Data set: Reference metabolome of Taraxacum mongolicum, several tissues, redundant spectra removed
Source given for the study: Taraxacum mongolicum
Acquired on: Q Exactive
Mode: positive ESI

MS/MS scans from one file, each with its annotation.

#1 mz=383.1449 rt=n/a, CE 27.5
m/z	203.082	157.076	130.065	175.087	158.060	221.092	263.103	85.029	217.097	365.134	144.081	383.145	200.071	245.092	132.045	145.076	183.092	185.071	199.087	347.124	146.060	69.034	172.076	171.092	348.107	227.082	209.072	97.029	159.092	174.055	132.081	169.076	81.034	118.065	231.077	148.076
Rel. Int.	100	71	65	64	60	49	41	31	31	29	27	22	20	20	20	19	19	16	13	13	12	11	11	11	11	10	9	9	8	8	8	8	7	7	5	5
Likely formula C17H22N2O8 ([M+H]+, ion C17H23N2O8+).
Peak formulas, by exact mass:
383.145 = precursor
365.134 = C17H21N2O7+ (loss of H2O)
347.124 = C17H19N2O6+ (loss of 2 H2O)
263.103 = C13H15N2O4+
245.092 = C13H13N2O3+
231.077 = C12H11N2O3+
221.092 = C11H13N2O3+
217.097 = C12H13N2O2+
209.072 = C13H9N2O+
203.082 = C11H11N2O2+
200.071 = C12H10NO2+
199.087 = C12H11N2O+
185.071 = C11H9N2O+
183.092 = C12H11N2+
175.087 = C10H11N2O+
174.055 = C10H8NO2+
172.076 = C11H10NO+
171.092 = C11H11N2+
169.076 = C11H9N2+
159.092 = C10H11N2+
158.060 = C10H8NO+
157.076 = C10H9N2+
148.076 = C9H10NO+
146.060 = C9H8NO+
145.076 = C9H9N2+
144.081 = C10H10N+
132.081 = C9H10N+
132.045 = C8H6NO+
130.065 = C9H8N+
118.065 = C8H8N+
97.029 = C5H5O2+
85.029 = C4H5O2+
81.034 = C5H5O+
69.034 = C4H5O+

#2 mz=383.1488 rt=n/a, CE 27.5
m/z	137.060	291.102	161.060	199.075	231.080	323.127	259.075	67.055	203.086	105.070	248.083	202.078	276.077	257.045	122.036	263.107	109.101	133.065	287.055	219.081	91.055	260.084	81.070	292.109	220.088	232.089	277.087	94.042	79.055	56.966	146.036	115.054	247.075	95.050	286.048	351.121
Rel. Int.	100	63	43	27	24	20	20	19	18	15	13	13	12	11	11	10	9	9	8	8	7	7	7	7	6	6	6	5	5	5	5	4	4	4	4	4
Composition C22H23O6+; not identified further.
Peak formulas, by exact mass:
291.102 = C19H15O3+ (loss of C3H8O3)
287.055 = C15H11O6+ (loss of C7H12)
277.087 = C18H13O3+
263.107 = C18H15O2+
257.045 = C14H9O5+
248.083 = C17H12O2+•
247.075 = C17H11O2+
231.080 = C17H11O+
219.081 = C16H11O+
203.086 = C16H11+
202.078 = C16H10+•
199.075 = C13H11O2+
161.060 = C10H9O2+
137.060 = C8H9O2+
133.065 = C9H9O+
122.036 = C7H6O2+•
115.054 = C9H7+
109.101 = C8H13+
105.070 = C8H9+
95.050 = C6H7O+
91.055 = C7H7+
81.070 = C6H9+
79.055 = C6H7+
67.055 = C5H7+

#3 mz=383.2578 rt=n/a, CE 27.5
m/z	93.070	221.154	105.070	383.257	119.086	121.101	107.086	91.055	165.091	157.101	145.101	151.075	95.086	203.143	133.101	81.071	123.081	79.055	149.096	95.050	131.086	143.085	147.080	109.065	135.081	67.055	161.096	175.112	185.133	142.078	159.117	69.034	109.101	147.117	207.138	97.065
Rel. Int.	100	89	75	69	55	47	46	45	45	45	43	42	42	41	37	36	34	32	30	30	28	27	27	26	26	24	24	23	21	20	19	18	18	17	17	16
Likely formula C25H34O3 ([M+H]+, ion C25H35O3+).
Peak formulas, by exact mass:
383.257 = precursor
221.154 = C14H21O2+
207.138 = C13H19O2+
203.143 = C14H19O+
185.133 = C14H17+
175.112 = C12H15O+
165.091 = C10H13O2+
161.096 = C11H13O+
159.117 = C12H15+
157.101 = C12H13+
151.075 = C9H11O2+
149.096 = C10H13O+
147.117 = C11H15+
147.080 = C10H11O+
145.101 = C11H13+
143.085 = C11H11+
142.078 = C11H10+•
135.081 = C9H11O+
133.101 = C10H13+
131.086 = C10H11+
123.081 = C8H11O+
121.101 = C9H13+
119.086 = C9H11+
109.101 = C8H13+
109.065 = C7H9O+
107.086 = C8H11+
105.070 = C8H9+
97.065 = C6H9O+
95.086 = C7H11+
95.050 = C6H7O+
93.070 = C7H9+
91.055 = C7H7+
81.071 = C6H9+
79.055 = C6H7+
69.034 = C4H5O+
67.055 = C5H7+
Ranked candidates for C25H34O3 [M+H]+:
5,6-epoxy-3-hydroxy-5,6-dihydro-12'-apo-beta-caroten-12'-al, CC(C=O)=CC=CC=C(C)C=CC=C(C)C=CC12OC1(C)CC(O)CC2(C)C, p=0.25
CC(C=O)=CC=CC=C(C)C=CC=C(C)C=C=C1C(C)(C)CC(O)CC1(C)O, p=0.04
CC(C=CC=C(C)C=CC1=C(C)C(=O)C(O)CC1(C)C)=CC=CC=C(C)CO (in silico), p=0.03
none of these, p=0.68

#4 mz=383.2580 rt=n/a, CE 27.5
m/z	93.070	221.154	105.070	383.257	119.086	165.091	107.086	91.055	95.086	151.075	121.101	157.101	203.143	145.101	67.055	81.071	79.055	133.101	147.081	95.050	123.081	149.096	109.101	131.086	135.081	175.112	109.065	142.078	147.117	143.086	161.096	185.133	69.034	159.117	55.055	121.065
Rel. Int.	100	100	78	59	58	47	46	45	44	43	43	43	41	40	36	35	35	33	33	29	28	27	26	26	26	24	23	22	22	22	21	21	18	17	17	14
Likely formula C25H34O3 ([M+H]+, ion C25H35O3+). Class: Prenol lipids.
Peak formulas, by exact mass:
383.257 = precursor
221.154 = C14H21O2+
203.143 = C14H19O+
185.133 = C14H17+
175.112 = C12H15O+
165.091 = C10H13O2+
161.096 = C11H13O+
159.117 = C12H15+
157.101 = C12H13+
151.075 = C9H11O2+
149.096 = C10H13O+
147.117 = C11H15+
147.081 = C10H11O+
145.101 = C11H13+
143.086 = C11H11+
142.078 = C11H10+•
135.081 = C9H11O+
133.101 = C10H13+
131.086 = C10H11+
123.081 = C8H11O+
121.101 = C9H13+
121.065 = C8H9O+
119.086 = C9H11+
109.101 = C8H13+
109.065 = C7H9O+
107.086 = C8H11+
105.070 = C8H9+
95.086 = C7H11+
95.050 = C6H7O+
93.070 = C7H9+
91.055 = C7H7+
81.071 = C6H9+
79.055 = C6H7+
69.034 = C4H5O+
67.055 = C5H7+
55.055 = C4H7+
Ranked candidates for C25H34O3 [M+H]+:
5,6-epoxy-3-hydroxy-5,6-dihydro-12'-apo-beta-caroten-12'-al, CC(C=O)=CC=CC=C(C)C=CC=C(C)C=CC12OC1(C)CC(O)CC2(C)C, p=0.25
CC(C=O)=CC=CC=C(C)C=CC=C(C)C=C=C1C(C)(C)CC(O)CC1(C)O, p=0.04
CC(C=CC=C(C)C=CC1=C(C)C(=O)C(O)CC1(C)C)=CC=CC=C(C)CO (in silico), p=0.03
none of these, p=0.68

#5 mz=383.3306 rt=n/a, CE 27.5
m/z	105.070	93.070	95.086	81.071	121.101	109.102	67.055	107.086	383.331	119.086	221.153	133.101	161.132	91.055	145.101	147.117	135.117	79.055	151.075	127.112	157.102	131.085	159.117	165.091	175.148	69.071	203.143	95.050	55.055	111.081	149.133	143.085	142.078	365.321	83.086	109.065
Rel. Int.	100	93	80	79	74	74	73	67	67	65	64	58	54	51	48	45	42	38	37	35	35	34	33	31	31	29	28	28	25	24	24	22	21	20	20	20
Composition C27H43O+; not identified further. Class: Steroids and steroid derivatives.
Peak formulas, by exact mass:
383.331 = precursor
365.321 = C27H41+ (loss of H2O)
203.143 = C14H19O+
175.148 = C13H19+
161.132 = C12H17+
159.117 = C12H15+
157.102 = C12H13+
149.133 = C11H17+
147.117 = C11H15+
145.101 = C11H13+
143.085 = C11H11+
142.078 = C11H10+•
135.117 = C10H15+
133.101 = C10H13+
131.085 = C10H11+
127.112 = C8H15O+
121.101 = C9H13+
119.086 = C9H11+
111.081 = C7H11O+
109.102 = C8H13+
109.065 = C7H9O+
107.086 = C8H11+
105.070 = C8H9+
95.086 = C7H11+
95.050 = C6H7O+
93.070 = C7H9+
91.055 = C7H7+
83.086 = C6H11+
81.071 = C6H9+
79.055 = C6H7+
69.071 = C5H9+
67.055 = C5H7+
55.055 = C4H7+

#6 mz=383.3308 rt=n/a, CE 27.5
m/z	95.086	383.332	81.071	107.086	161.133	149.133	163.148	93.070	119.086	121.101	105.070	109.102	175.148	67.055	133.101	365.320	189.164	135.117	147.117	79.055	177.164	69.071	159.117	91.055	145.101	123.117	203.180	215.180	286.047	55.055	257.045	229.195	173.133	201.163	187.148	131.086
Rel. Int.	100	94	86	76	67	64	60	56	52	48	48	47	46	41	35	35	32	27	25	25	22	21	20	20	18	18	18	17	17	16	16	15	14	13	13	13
Composition C27H43O+; not identified further.
Peak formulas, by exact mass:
383.332 = precursor
365.320 = C27H41+ (loss of H2O)
229.195 = C17H25+
215.180 = C16H23+
203.180 = C15H23+
201.163 = C15H21+
189.164 = C14H21+
187.148 = C14H19+
177.164 = C13H21+
175.148 = C13H19+
173.133 = C13H17+
163.148 = C12H19+
161.133 = C12H17+
159.117 = C12H15+
149.133 = C11H17+
147.117 = C11H15+
145.101 = C11H13+
135.117 = C10H15+
133.101 = C10H13+
131.086 = C10H11+
123.117 = C9H15+
121.101 = C9H13+
119.086 = C9H11+
109.102 = C8H13+
107.086 = C8H11+
105.070 = C8H9+
95.086 = C7H11+
93.070 = C7H9+
91.055 = C7H7+
81.071 = C6H9+
79.055 = C6H7+
69.071 = C5H9+
67.055 = C5H7+
55.055 = C4H7+

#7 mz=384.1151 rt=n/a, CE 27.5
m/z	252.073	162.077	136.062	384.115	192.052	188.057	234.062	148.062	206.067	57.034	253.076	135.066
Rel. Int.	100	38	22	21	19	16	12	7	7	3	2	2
Neutral formula C14H17N5O8 ([M+H]+); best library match S-N6-succinyladenosine, SMILES O=C(O)CC(Nc1ncnc2c1ncn2C1OC(CO)C(O)C1O)C(=O)O.
Peak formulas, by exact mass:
384.115 = precursor
252.073 = C9H10N5O4+ (piece *n1cnc2c(NC(CC(=O)O)C(=O)O)ncnc21)
162.077 = C7H8N5+
136.062 = C5H6N5+ protonated adenine

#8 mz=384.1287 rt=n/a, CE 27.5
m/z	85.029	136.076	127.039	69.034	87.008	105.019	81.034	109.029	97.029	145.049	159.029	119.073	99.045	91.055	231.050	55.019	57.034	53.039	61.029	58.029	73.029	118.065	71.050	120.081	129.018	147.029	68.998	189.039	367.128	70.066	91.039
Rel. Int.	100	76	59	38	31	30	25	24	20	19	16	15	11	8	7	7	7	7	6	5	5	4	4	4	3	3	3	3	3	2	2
Composition C17H22NO9+; not identified further.
Peak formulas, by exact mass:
231.050 = C9H11O7+
159.029 = C6H7O5+
145.049 = C6H9O4+
136.076 = C8H10NO+
127.039 = C6H7O3+
119.073 = C8H9N+•
118.065 = C8H8N+
109.029 = C6H5O2+
105.019 = C3H5O4+
99.045 = C5H7O2+
97.029 = C5H5O2+
91.055 = C7H7+
87.008 = C3H3O3+
85.029 = C4H5O2+
81.034 = C5H5O+
73.029 = C3H5O2+
69.034 = C4H5O+
61.029 = C2H5O2+
58.029 = C2H4NO+
57.034 = C3H5O+
55.019 = C3H3O+
53.039 = C4H5+

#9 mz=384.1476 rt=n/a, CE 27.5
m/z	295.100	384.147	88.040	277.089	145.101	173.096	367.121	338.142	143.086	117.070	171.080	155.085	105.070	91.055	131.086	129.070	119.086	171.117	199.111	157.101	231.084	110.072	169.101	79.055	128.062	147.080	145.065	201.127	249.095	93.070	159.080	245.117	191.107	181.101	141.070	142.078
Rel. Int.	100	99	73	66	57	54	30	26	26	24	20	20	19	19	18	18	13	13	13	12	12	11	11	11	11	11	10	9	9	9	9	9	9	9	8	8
Likely formula C18H25NO6S ([M+H]+, ion C18H26NO6S+).
Peak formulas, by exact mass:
384.147 = precursor
367.121 = C18H23O6S+ (loss of NH3)
338.142 = C17H24NO4S+ (loss of CH2O2)
295.100 = C15H19O4S+ (loss of C3H7NO2)
277.089 = C15H17O3S+
249.095 = C14H17O2S+
231.084 = C14H15OS+
201.127 = C14H17O+
199.111 = C14H15O+
191.107 = C12H15O2+
181.101 = C14H13+
173.096 = C12H13O+
171.117 = C13H15+
171.080 = C12H11O+
169.101 = C13H13+
159.080 = C11H11O+
157.101 = C12H13+
155.085 = C12H11+
147.080 = C10H11O+
145.101 = C11H13+
145.065 = C10H9O+
143.086 = C11H11+
141.070 = C11H9+
131.086 = C10H11+
129.070 = C10H9+
128.062 = C10H8+•
119.086 = C9H11+
117.070 = C9H9+
105.070 = C8H9+
93.070 = C7H9+
91.055 = C7H7+
88.040 = C3H6NO2+
79.055 = C6H7+

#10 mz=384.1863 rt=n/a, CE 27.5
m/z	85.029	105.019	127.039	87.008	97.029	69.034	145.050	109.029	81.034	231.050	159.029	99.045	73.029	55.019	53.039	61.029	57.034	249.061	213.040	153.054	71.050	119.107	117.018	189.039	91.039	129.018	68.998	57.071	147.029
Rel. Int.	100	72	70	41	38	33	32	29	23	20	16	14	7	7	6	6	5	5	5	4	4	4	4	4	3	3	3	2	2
Likely formula C15H26O10 ([M+NH4]+, ion C15H30NO10+). Class: Organooxygen compounds.
Peak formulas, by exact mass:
159.029 = C6H7O5+
153.054 = C8H9O3+
145.050 = C6H9O4+
127.039 = C6H7O3+
109.029 = C6H5O2+
105.019 = C3H5O4+
99.045 = C5H7O2+
97.029 = C5H5O2+
87.008 = C3H3O3+
85.029 = C4H5O2+
81.034 = C5H5O+
73.029 = C3H5O2+
69.034 = C4H5O+
61.029 = C2H5O2+
57.034 = C3H5O+
55.019 = C3H3O+
53.039 = C4H5+
Ranked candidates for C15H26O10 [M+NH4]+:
CCCCOCCOC1OC(COC(=O)CC(=O)O)C(O)C(O)C1O (in silico), p=0.19
none of these, p=0.81

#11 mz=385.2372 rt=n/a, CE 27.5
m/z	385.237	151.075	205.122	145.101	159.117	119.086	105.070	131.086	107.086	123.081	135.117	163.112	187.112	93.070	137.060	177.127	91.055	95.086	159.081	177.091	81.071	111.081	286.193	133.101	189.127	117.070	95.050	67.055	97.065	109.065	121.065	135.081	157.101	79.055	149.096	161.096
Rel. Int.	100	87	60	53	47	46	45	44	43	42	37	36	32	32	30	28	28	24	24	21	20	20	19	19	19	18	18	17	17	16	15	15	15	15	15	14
Composition C24H33O4+; not identified further.
Peak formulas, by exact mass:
385.237 = precursor
286.193 = C19H26O2+•
205.122 = C13H17O2+
189.127 = C13H17O+
187.112 = C13H15O+
177.127 = C12H17O+
177.091 = C11H13O2+
163.112 = C11H15O+
161.096 = C11H13O+
159.117 = C12H15+
159.081 = C11H11O+
157.101 = C12H13+
151.075 = C9H11O2+
149.096 = C10H13O+
145.101 = C11H13+
137.060 = C8H9O2+
135.117 = C10H15+
135.081 = C9H11O+
133.101 = C10H13+
131.086 = C10H11+
123.081 = C8H11O+
121.065 = C8H9O+
119.086 = C9H11+
117.070 = C9H9+
111.081 = C7H11O+
109.065 = C7H9O+
107.086 = C8H11+
105.070 = C8H9+
97.065 = C6H9O+
95.086 = C7H11+
95.050 = C6H7O+
93.070 = C7H9+
91.055 = C7H7+
81.071 = C6H9+
79.055 = C6H7+
67.055 = C5H7+

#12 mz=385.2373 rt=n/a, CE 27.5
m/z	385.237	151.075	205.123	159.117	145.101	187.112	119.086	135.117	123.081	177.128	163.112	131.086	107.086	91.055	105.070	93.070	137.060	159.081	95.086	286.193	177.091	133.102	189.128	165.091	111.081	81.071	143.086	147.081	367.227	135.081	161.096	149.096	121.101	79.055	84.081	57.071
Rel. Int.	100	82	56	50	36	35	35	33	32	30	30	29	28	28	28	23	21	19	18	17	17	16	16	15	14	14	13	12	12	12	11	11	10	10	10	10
Formula only (level 4): ion C24H33O4+; adduct uncertain.
Peak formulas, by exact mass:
385.237 = precursor
367.227 = C24H31O3+ (loss of H2O)
286.193 = C19H26O2+•
205.123 = C13H17O2+
189.128 = C13H17O+
187.112 = C13H15O+
177.128 = C12H17O+
177.091 = C11H13O2+
165.091 = C10H13O2+
163.112 = C11H15O+
161.096 = C11H13O+
159.117 = C12H15+
159.081 = C11H11O+
151.075 = C9H11O2+
149.096 = C10H13O+
147.081 = C10H11O+
145.101 = C11H13+
143.086 = C11H11+
137.060 = C8H9O2+
135.117 = C10H15+
135.081 = C9H11O+
133.102 = C10H13+
131.086 = C10H11+
123.081 = C8H11O+
121.101 = C9H13+
119.086 = C9H11+
111.081 = C7H11O+
107.086 = C8H11+
105.070 = C8H9+
95.086 = C7H11+
93.070 = C7H9+
91.055 = C7H7+
81.071 = C6H9+
79.055 = C6H7+
57.071 = C4H9+

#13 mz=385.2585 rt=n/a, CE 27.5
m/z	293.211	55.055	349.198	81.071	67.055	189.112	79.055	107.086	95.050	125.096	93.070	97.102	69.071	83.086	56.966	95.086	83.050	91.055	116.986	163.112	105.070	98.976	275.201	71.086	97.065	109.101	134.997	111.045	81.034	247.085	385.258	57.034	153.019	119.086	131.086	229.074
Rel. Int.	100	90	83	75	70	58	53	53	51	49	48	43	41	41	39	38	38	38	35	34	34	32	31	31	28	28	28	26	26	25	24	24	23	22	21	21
Composition C21H37O6+; not identified further.
Peak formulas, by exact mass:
385.258 = precursor
293.211 = C18H29O3+ (loss of C3H8O3)
275.201 = C18H27O2+
189.112 = C9H17O4+
163.112 = C11H15O+
153.019 = C7H5O4+
131.086 = C10H11+
125.096 = C8H13O+
119.086 = C9H11+
111.045 = C6H7O2+
109.101 = C8H13+
107.086 = C8H11+
105.070 = C8H9+
97.102 = C7H13+
97.065 = C6H9O+
95.086 = C7H11+
95.050 = C6H7O+
93.070 = C7H9+
91.055 = C7H7+
83.086 = C6H11+
83.050 = C5H7O+
81.071 = C6H9+
81.034 = C5H5O+
79.055 = C6H7+
71.086 = C5H11+
69.071 = C5H9+
67.055 = C5H7+
57.034 = C3H5O+
55.055 = C4H7+

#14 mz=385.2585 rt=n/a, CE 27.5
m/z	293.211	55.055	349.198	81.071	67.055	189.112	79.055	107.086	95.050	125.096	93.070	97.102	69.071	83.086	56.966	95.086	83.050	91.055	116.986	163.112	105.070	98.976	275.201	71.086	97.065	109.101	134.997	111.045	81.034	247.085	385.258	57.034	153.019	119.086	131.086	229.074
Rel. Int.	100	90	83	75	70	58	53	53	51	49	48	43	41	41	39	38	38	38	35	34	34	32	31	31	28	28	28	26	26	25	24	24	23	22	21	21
Composition C21H37O6+; not identified further.
Peak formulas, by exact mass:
385.258 = precursor
293.211 = C18H29O3+ (loss of C3H8O3)
275.201 = C18H27O2+
189.112 = C9H17O4+
163.112 = C11H15O+
153.019 = C7H5O4+
131.086 = C10H11+
125.096 = C8H13O+
119.086 = C9H11+
111.045 = C6H7O2+
109.101 = C8H13+
107.086 = C8H11+
105.070 = C8H9+
97.102 = C7H13+
97.065 = C6H9O+
95.086 = C7H11+
95.050 = C6H7O+
93.070 = C7H9+
91.055 = C7H7+
83.086 = C6H11+
83.050 = C5H7O+
81.071 = C6H9+
81.034 = C5H5O+
79.055 = C6H7+
71.086 = C5H11+
69.071 = C5H9+
67.055 = C5H7+
57.034 = C3H5O+
55.055 = C4H7+

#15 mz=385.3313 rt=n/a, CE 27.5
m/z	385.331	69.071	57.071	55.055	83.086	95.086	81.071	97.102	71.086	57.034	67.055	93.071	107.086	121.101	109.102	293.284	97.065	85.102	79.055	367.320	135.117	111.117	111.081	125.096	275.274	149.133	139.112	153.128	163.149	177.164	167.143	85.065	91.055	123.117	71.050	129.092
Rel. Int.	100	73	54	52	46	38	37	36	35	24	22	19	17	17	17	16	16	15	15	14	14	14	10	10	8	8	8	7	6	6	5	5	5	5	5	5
Likely formula C23H44O4 ([M+H]+, ion C23H45O4+).
Peak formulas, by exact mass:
385.331 = precursor
367.320 = C23H43O3+ (loss of H2O)
293.284 = C20H37O+ (loss of C3H8O3)
275.274 = C20H35+
177.164 = C13H21+
167.143 = C11H19O+
163.149 = C12H19+
153.128 = C10H17O+
149.133 = C11H17+
139.112 = C9H15O+
135.117 = C10H15+
129.092 = C7H13O2+
125.096 = C8H13O+
123.117 = C9H15+
121.101 = C9H13+
111.117 = C8H15+
111.081 = C7H11O+
109.102 = C8H13+
107.086 = C8H11+
97.102 = C7H13+
97.065 = C6H9O+
95.086 = C7H11+
93.071 = C7H9+
91.055 = C7H7+
85.102 = C6H13+
85.065 = C5H9O+
83.086 = C6H11+
81.071 = C6H9+
79.055 = C6H7+
71.086 = C5H11+
71.050 = C4H7O+
69.071 = C5H9+
67.055 = C5H7+
57.071 = C4H9+
57.034 = C3H5O+
55.055 = C4H7+

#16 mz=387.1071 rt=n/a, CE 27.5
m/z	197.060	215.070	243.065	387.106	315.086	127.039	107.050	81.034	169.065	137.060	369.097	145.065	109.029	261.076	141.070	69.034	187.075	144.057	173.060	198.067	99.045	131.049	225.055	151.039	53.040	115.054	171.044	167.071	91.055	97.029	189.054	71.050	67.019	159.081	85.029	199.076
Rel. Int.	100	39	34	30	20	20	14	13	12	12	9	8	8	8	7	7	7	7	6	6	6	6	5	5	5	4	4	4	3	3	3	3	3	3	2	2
Likely formula C20H18O8 ([M+H]+, ion C20H19O8+).
Peak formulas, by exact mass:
387.106 = precursor
369.097 = C20H17O7+ (loss of H2O)
315.086 = C17H15O6+ (loss of C3H4O2)
261.076 = C14H13O5+
243.065 = C14H11O4+
225.055 = C14H9O3+
215.070 = C13H11O3+
197.060 = C13H9O2+
187.075 = C12H11O2+
173.060 = C11H9O2+
171.044 = C11H7O2+
169.065 = C12H9O+
151.039 = C8H7O3+
145.065 = C10H9O+
141.070 = C11H9+
137.060 = C8H9O2+
131.049 = C9H7O+
127.039 = C6H7O3+
115.054 = C9H7+
109.029 = C6H5O2+
107.050 = C7H7O+
99.045 = C5H7O2+
81.034 = C5H5O+
69.034 = C4H5O+
53.040 = C4H5+

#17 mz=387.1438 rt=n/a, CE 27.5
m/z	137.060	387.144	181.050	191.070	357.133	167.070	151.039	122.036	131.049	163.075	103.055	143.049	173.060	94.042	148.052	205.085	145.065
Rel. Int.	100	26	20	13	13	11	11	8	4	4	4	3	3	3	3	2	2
Composition C21H23O7+; not identified further.
Peak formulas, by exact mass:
387.144 = precursor
357.133 = C20H21O6+ (loss of CH2O)
191.070 = C11H11O3+
181.050 = C9H9O4+
167.070 = C9H11O3+
151.039 = C8H7O3+
137.060 = C8H9O2+
131.049 = C9H7O+

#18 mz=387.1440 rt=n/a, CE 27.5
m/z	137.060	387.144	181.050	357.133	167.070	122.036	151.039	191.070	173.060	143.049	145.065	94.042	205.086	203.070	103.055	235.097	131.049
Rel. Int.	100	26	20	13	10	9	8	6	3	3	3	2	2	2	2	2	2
Composition C21H23O7+; not identified further.
Peak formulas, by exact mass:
387.144 = precursor
357.133 = C20H21O6+ (loss of CH2O)
191.070 = C11H11O3+
181.050 = C9H9O4+
167.070 = C9H11O3+
151.039 = C8H7O3+
137.060 = C8H9O2+
